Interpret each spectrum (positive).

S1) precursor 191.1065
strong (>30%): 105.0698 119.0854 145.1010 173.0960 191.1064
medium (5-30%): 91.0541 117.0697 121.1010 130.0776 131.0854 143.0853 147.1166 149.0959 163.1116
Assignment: Ion formula C12H15O2+; adduct and structure open. RT = 516 s.
Assigned peaks: 191.1064: C12H15O2+ precursor; 173.0960: C12H13O+ (loss of H2O); 163.1116: C11H15O+ (loss of CO); 149.0959: C10H13O+ (loss of C2H2O); 147.1166: C11H15+ (loss of CO2); 145.1010: C11H13+ (loss of CH2O2); 143.0853: C11H11+ (loss of CH4O2); 131.0854: C10H11+ (loss of C2H4O2); 119.0854: C9H11+ (loss of C3H4O2); 117.0697: C9H9+ (loss of C3H6O2); 105.0698: C8H9+ (loss of C4H6O2); 91.0541: C7H7+ (loss of C5H8O2)

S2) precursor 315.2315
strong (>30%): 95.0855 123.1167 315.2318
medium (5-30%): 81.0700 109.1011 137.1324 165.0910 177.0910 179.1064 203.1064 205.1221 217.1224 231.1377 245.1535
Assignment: Ion formula C21H31O2+; adduct and structure open. RT = 517 s.
Assigned peaks: 315.2318: C21H31O2+ precursor; 245.1535: C16H21O2+ (loss of C5H10); 231.1377: C15H19O2+ (loss of C6H12); 217.1224: C14H17O2+ (loss of C7H14); 205.1221: C13H17O2+ (loss of C8H14); 203.1064: C13H15O2+ (loss of C8H16); 179.1064: C11H15O2+ (loss of C10H16); 177.0910: C11H13O2+ (loss of C10H18); 165.0910: C10H13O2+ (loss of C11H18); 137.1324: C10H17+ (loss of C11H14O2); 109.1011: C8H13+; 95.0855: C7H11+; 81.0700: C6H9+

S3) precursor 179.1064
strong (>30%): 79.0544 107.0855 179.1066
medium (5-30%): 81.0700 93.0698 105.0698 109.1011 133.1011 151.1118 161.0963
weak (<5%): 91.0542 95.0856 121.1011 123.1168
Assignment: Ion formula C11H15O2+; adduct and structure open. Possibly an in-source product of S2. RT = 518 s.
Assigned peaks: 179.1066: C11H15O2+ precursor; 161.0963: C11H13O+ (loss of H2O); 151.1118: C10H15O+ (loss of CO); 109.1011: C8H13+ (loss of C3H2O2); 107.0855: C8H11+ (loss of C3H4O2); 105.0698: C8H9+ (loss of C3H6O2); 93.0698: C7H9+ (loss of C4H6O2); 91.0542: C7H7+ (loss of C4H8O2); 81.0700: C6H9+ (loss of C5H6O2); 79.0544: C6H7+ (loss of C5H8O2)

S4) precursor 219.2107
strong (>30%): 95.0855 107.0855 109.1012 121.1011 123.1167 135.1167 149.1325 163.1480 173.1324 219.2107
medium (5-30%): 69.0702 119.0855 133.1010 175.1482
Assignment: Ion formula C16H27+; adduct and structure open. RT = 520 s.
Assigned peaks: 219.2107: C16H27+ precursor; 175.1482: C13H19+ (loss of C3H8); 163.1480: C12H19+ (loss of C4H8); 149.1325: C11H17+ (loss of C5H10); 119.0855: C9H11+ (loss of C7H16); 109.1012: C8H13+ (loss of C8H14); 107.0855: C8H11+ (loss of C8H16); 95.0855: C7H11+ (loss of C9H16); 69.0702: C5H9+ (loss of C11H18)

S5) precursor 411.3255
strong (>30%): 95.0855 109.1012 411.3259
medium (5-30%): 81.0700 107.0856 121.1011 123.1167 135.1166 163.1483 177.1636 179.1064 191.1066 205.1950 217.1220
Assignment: Ion formula C28H43O2+; adduct and structure open. RT = 522 s.
Assigned peaks: 411.3259: C28H43O2+ precursor; 217.1220: C14H17O2+ (loss of C14H26); 205.1950: C15H25+; 191.1066: C12H15O2+; 179.1064: C11H15O2+; 177.1636: C13H21+; 163.1483: C12H19+; 109.1012: C8H13+; 107.0856: C8H11+; 95.0855: C7H11+; 81.0700: C6H9+

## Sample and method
Source given for the study: environmental samples
MS platform: Q Exactive
Preparation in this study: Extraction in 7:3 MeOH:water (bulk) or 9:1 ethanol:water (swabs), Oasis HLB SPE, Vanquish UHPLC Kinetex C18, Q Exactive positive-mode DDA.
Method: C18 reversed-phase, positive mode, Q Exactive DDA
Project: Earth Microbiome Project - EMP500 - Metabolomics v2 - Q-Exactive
